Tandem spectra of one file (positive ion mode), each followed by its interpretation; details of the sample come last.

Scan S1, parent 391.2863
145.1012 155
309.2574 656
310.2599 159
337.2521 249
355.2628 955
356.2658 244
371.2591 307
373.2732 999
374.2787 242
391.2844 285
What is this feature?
[M+H]+ of C24H38O4. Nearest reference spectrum 12-Ketolithocholic acid, CC(CCC(=O)O)C1CCC2C3CCC4CC(O)CCC4(C)C3CC(=O)C12C; the fit is partial, so an isomer is as likely. RT 305 s.
Peaks: 391.2844 C24H39O4+ (precursor) | 373.2732 C24H37O3+ (loss of H2O) | 355.2628 C24H35O2+ (loss of 2 H2O) | 337.2521 C24H33O+ (loss of 3 H2O) | 309.2574 C23H33+ (loss of CH6O4) | 145.1012 C11H13+

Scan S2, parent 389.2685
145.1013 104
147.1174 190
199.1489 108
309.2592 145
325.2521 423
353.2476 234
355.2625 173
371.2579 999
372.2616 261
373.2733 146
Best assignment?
Composition C24H37O4+; not identified further. RT 305 s.
Peaks: 371.2579 C24H35O3+ (loss of H2O) | 353.2476 C24H33O2+ (loss of 2 H2O) | 325.2521 C23H33O+ (loss of CH2O2 + H2O) | 199.1489 C15H19+ | 147.1174 C11H15+ | 145.1013 C11H13+

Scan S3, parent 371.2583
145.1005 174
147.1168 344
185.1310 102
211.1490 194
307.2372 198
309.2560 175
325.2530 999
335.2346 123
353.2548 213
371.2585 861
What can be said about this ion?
Composition C24H35O3+; not identified further. Possibly formed in the source. RT 306 s.
Peaks: 371.2585 C24H35O3+ (precursor) | 335.2346 C24H31O+ (loss of 2 H2O) | 325.2530 C23H33O+ (loss of CH2O2) | 309.2560 C23H33+ (loss of CH2O3) | 211.1490 C16H19+ | 185.1310 C14H17+ | 147.1168 C11H15+ | 145.1005 C11H13+

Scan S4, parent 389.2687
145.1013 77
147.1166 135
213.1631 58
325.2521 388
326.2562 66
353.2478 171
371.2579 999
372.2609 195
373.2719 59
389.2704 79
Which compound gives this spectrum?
Composition C24H37O4+; not identified further. RT 306 s.
Peaks: 389.2704 C24H37O4+ (precursor) | 371.2579 C24H35O3+ (loss of H2O) | 353.2478 C24H33O2+ (loss of 2 H2O) | 325.2521 C23H33O+ (loss of CH2O2 + H2O) | 213.1631 C16H21+ | 147.1166 C11H15+ | 145.1013 C11H13+

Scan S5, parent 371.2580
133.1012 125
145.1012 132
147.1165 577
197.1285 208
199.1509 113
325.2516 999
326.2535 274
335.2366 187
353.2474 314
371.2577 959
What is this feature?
Composition C24H35O3+; not identified further. Possibly formed in the source. RT 306 s.
Peaks: 371.2577 C24H35O3+ (precursor) | 353.2474 C24H33O2+ (loss of H2O) | 335.2366 C24H31O+ (loss of 2 H2O) | 325.2516 C23H33O+ (loss of CH2O2) | 147.1165 C11H15+ | 145.1012 C11H13+

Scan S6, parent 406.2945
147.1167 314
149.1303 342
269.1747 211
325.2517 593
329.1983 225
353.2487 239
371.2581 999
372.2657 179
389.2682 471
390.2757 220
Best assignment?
Likely formula C24H36O4 ([M+NH4]+, ion C24H40NO4+). RT 307 s.
Ranked candidates for C24H36O4 [M+NH4]+: 3,12-Diketocholanic acid, CC(CCC(=O)O)C1CCC2C3CCC4CC(=O)CCC4(C)C3CC(=O)C12C 40% | 3,7-Diketocholanic acid, CC(CCC(=O)O)C1CCC2C3C(=O)CC4CC(=O)CCC4(C)C3CCC12C 3% | something else 57%
Peaks: 390.2757 C24H38O4+• | 389.2682 C24H37O4+ (loss of NH3) | 372.2657 C24H36O3+• | 371.2581 C24H35O3+ (loss of H2O + NH3) | 353.2487 C24H33O2+ (loss of 2 H2O + NH3) | 325.2517 C23H33O+ (loss of CH7NO3) | 269.1747 C15H25O4+ | 147.1167 C11H15+

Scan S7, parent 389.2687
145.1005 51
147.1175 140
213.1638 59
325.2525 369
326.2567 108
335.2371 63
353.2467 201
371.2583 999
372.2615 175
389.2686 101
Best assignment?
Composition C24H37O4+; not identified further. RT 307 s.
Peaks: 389.2686 C24H37O4+ (precursor) | 371.2583 C24H35O3+ (loss of H2O) | 353.2467 C24H33O2+ (loss of 2 H2O) | 335.2371 C24H31O+ (loss of 3 H2O) | 325.2525 C23H33O+ (loss of CH2O2 + H2O) | 213.1638 C16H21+ | 147.1175 C11H15+ | 145.1005 C11H13+

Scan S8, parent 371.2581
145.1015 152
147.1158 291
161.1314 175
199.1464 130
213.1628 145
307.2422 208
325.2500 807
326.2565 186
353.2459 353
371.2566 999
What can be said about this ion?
Composition C24H35O3+; not identified further. Class: Steroids and steroid derivatives. Possibly formed in the source. RT 308 s.
Peaks: 371.2566 C24H35O3+ (precursor) | 353.2459 C24H33O2+ (loss of H2O) | 325.2500 C23H33O+ (loss of CH2O2) | 307.2422 C23H31+ (loss of CH2O2 + H2O) | 213.1628 C16H21+ | 199.1464 C15H19+ | 161.1314 C12H17+ | 147.1158 C11H15+ | 145.1015 C11H13+

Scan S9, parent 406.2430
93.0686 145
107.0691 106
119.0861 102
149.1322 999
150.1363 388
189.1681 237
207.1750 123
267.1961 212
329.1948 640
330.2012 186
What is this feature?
Likely formula C19H32O8 ([M+NH4]+, ion C19H36NO8+). RT 311 s.
Peaks: 329.1948 C17H29O6+ (loss of C2H7NO2) | 267.1961 C16H27O3+ | 207.1750 C14H23O+ | 149.1322 C11H17+ | 119.0861 C9H11+ | 107.0691 C4H11O3+

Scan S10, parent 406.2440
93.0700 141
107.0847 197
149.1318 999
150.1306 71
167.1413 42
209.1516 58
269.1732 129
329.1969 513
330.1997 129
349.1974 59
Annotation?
Likely formula C19H32O8 ([M+NH4]+, ion C19H36NO8+). RT 314 s.
Peaks: 329.1969 C17H29O6+ (loss of C2H7NO2) | 269.1732 C15H25O4+ | 149.1318 C11H17+ | 107.0847 C8H11+ | 93.0700 C7H9+

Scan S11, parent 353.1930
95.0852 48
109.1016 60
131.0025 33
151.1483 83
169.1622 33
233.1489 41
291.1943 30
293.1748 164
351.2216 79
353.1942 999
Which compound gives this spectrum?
Composition C17H30NaO6+; not identified further. RT 334 s.
Peaks: 353.1942 C17H30NaO6+ (precursor) | 293.1748 C17H25O4+ (loss of H5NaO2) | 291.1943 C16H28NaO3+ (loss of CH2O3) | 151.1483 C11H19+ | 109.1016 C8H13+ | 95.0852 C7H11+

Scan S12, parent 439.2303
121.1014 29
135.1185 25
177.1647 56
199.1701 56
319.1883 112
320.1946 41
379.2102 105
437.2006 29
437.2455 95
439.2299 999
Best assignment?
Likely formula C21H36O8 ([M+Na]+, ion C21H36NaO8+). RT 340 s.
Peaks: 439.2299 C21H36NaO8+ (precursor) | 199.1701 C12H23O2+ | 121.1014 C9H13+

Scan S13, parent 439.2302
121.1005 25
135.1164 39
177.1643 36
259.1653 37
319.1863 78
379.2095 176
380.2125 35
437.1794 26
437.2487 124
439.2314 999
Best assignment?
Likely formula C21H36O8 ([M+Na]+, ion C21H36NaO8+). RT 341 s.
Peaks: 439.2314 C21H36NaO8+ (precursor) | 319.1863 C17H28NaO4+ | 259.1653 C15H24NaO2+ | 177.1643 C13H21+ | 135.1164 C10H15+ | 121.1005 C9H13+

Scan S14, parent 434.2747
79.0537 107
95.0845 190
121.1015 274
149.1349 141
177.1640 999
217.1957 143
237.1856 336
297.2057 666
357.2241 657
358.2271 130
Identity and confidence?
Likely formula C21H36O8 ([M+NH4]+, ion C21H40NO8+). RT 342 s.
Ranked candidates for C21H36O8 [M+NH4]+: [7-acetyloxy-4,4-bis(3-acetyloxypropyl)heptyl] acetate, CC(=O)OCCCC(CCCOC(C)=O)(CCCOC(C)=O)CCCOC(C)=O 7% | [(2S,3S,4R)-2,3,4-triacetyloxytridecyl] acetate, CCCCCCCCCC(OC(C)=O)C(OC(C)=O)C(COC(C)=O)OC(C)=O 5% | something else 88%
Peaks: 357.2241 C19H33O6+ (loss of C2H7NO2) | 297.2057 C17H29O4+ | 237.1856 C15H25O2+ | 217.1957 C16H25+ | 177.1640 C13H21+ | 121.1015 C9H13+ | 95.0845 C7H11+ | 79.0537 C6H7+

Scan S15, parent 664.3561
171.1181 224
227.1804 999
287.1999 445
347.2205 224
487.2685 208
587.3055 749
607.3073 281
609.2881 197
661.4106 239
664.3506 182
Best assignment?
C39H44F2N7O+ fits the precursor and fragments; [M+H]+ of C39H43F2N7O. Structure not assigned. RT 346 s.
Peaks: 664.3506 C39H44F2N7O+ (precursor) | 607.3073 C37H39F2N5O+• | 587.3055 C37H38FN5O+• | 487.2685 C30H33F2N4+ | 347.2205 C22H27N4+ | 287.1999 C12H24FN6O+ | 171.1181 C10H16FO+

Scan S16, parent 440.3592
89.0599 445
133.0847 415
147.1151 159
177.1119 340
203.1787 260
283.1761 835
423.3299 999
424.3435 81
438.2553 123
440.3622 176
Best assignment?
Likely formula C22H46O7 ([M+NH4]+, ion C22H50NO7+). RT 350 s.
Ranked candidates for C22H46O7 [M+NH4]+: CCCCCCCCCCOCCOCCOCCOCCOCCOCCO 20% | CCCCCCCC(C)COCCOCCOCCOCCOCCOCCO 4% | something else 76%
Peaks: 440.3622 C22H50NO7+ (precursor) | 423.3299 C22H47O7+ (loss of NH3) | 283.1761 C12H27O7+ | 203.1787 C15H23+ | 89.0599 C4H9O2+

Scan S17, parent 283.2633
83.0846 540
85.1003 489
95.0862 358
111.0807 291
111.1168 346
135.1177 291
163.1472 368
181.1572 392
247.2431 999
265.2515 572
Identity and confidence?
Composition C18H35O2+; not identified further. RT 385 s.
Peaks: 265.2515 C18H33O+ (loss of H2O) | 247.2431 C18H31+ (loss of 2 H2O) | 181.1572 C12H21O+ | 111.1168 C8H15+ | 111.0807 C7H11O+ | 95.0862 C7H11+ | 85.1003 C6H13+ | 83.0846 C6H11+

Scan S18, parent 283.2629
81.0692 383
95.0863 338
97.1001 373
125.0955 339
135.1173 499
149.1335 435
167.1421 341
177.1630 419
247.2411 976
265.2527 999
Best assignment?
Composition C18H35O2+; not identified further. RT 386 s.
Peaks: 265.2527 C18H33O+ (loss of H2O) | 247.2411 C18H31+ (loss of 2 H2O) | 167.1421 C11H19O+ | 135.1173 C10H15+ | 125.0955 C8H13O+ | 97.1001 C7H13+ | 95.0863 C7H11+ | 81.0692 C6H9+

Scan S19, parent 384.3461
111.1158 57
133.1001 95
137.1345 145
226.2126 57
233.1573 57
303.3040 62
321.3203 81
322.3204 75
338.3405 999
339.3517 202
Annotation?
Composition C23H46NO3+; not identified further. RT 462 s.
Peaks: 338.3405 C22H44NO+ (loss of CH2O2) | 303.3040 C22H39+ (loss of CH7NO3) | 111.1158 C8H15+

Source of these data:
Species: Homo sapiens
Acquired on: maXis
Study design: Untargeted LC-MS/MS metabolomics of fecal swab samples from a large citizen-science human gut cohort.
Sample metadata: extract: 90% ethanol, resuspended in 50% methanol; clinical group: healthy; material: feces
Title: AmericanGut3K dataset
